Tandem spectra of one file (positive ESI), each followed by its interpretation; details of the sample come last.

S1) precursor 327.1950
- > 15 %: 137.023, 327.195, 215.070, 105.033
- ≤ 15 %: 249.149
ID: Ion formula C21H27O3+; adduct and structure open. Class: Benzene and substituted derivatives. Estimated probability 1.00. Elutes at 8.5 min.
Peak assignments: 327.195: C21H27O3+ precursor; 249.149: C15H21O3+ (loss of C6H6); 215.070: C13H11O3+ (loss of C8H16); 137.023: C7H5O3+ (loss of C14H22); 105.033: C7H5O+

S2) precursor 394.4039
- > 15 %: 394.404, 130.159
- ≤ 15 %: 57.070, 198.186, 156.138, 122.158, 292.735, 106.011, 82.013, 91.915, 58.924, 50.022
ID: Ion formula C26H52NO+; adduct and structure open. Estimated probability 0.93. Elutes at 9.9 min.
Chance of each structure for C26H51NO [M+H]+: N,N-dibutyloctadec-9-enamide, CCCCCCCCC=CCCCCCCCC(=O)N(CCCC)CCCC (11%); N,N-dibutyloctadec-2-enamide, CCCCCCCCCCCCCCCC=CC(=O)N(CCCC)CCCC (7%); N-octyloctadec-9-enamide, CCCCCCCCC=CCCCCCCCC(=O)NCCCCCCCC (4%); none of these (78%)
Peak assignments: 394.404: C26H52NO+ precursor; 198.186: C12H24NO+ (loss of C14H28); 156.138: C9H18NO+; 130.159: C8H20N+; 57.070: C4H9+

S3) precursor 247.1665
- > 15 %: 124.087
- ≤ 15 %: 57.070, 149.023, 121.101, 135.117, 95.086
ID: Ion formula C12H19N6+; adduct and structure open. Estimated probability 0.98. Elutes at 8.6 min.
Peak assignments: 124.087: C6H10N3+ (loss of C6H9N3); 95.086: C7H11+ (loss of C5H8N6); 57.070: C4H9+ (loss of C8H10N6)

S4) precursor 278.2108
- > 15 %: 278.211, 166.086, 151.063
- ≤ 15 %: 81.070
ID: Best structure, with high confidence: 2-Ethylhexyl 4-(dimethylamino)benzoate, CCCCC(CC)COC(=O)c1ccc(N(C)C)cc1 (C17H27NO2, [M+H]+). Class: Benzene and substituted derivatives. Estimated probability 0.95. Elutes at 7.8 min.
Chance of each structure for C17H27NO2 [M+H]+: 2-Ethylhexyl 4-(dimethylamino)benzoate, CCCCC(CC)COC(=O)c1ccc(N(C)C)cc1 (95%); none of these (5%)
Peak assignments: 278.211: C17H28NO2+ precursor; 166.086: C9H12NO2+ (loss of C8H16); 151.063: C8H9NO2+•; 81.070: C6H9+ (loss of C11H19NO2)

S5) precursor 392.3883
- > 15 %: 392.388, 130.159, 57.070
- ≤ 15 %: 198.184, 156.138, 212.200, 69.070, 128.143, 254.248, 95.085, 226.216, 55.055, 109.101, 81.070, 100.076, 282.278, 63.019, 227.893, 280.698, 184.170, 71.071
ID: Ion C26H50NO+, likely [M+H]+ of C26H49NO; structure open. Class: Fatty Acyls. Estimated probability 0.96. Elutes at 9.5 min.
Chance of each structure for C26H49NO [M+H]+: N,N-dibutyloctadeca-9,12-dienamide, CCCCCC=CCC=CCCCCCCCC(=O)N(CCCC)CCCC (20%); N-octyloctadeca-9,12-dienamide, CCCCCC=CCC=CCCCCCCCC(=O)NCCCCCCCC (13%); none of these (67%)
Peak assignments: 392.388: C26H50NO+ precursor; 282.278: C18H36NO+ (loss of C8H14); 254.248: C16H32NO+ (loss of C10H18); 226.216: C14H28NO+ (loss of C12H22); 212.200: C13H26NO+ (loss of C13H24); 198.184: C12H24NO+ (loss of C14H26); 184.170: C11H22NO+; 156.138: C9H18NO+; 130.159: C8H20N+; 128.143: C8H18N+; 109.101: C8H13+; 100.076: C5H10NO+; 95.085: C7H11+; 81.070: C6H9+; 69.070: C5H9+; 57.070: C4H9+; 55.055: C4H7+

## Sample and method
Organism: Mus musculus
MS platform: Q Exactive
Sample metadata: extract: methanol-water (1:1); time: post stress; treatment: MV; method: C18 reverse phase, positive mode, Q Exactive; sleep: sleep deprivation; material: stool; strain: C57BL/6N; latitude and longitude as deposited: 42.06 N, 87.67 W
Title: ONR Primary - Stool
Accession: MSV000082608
